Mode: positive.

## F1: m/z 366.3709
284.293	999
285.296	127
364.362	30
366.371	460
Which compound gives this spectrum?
C24H48NO+; most likely C24H47NO as [M+H]+. No structure assigned. tR 536 s.
Annotated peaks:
284.293 = C18H38NO+ (C6H10 lost)
366.371 = precursor
Structure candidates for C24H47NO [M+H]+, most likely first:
N-cyclohexyloctadecanamide, CCCCCCCCCCCCCCCCCC(=O)NC1CCCCC1, p=46%
none of these, p=54%

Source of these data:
Run type: blank
Data set: 3D Nightshades Soils, Blanks, Standards
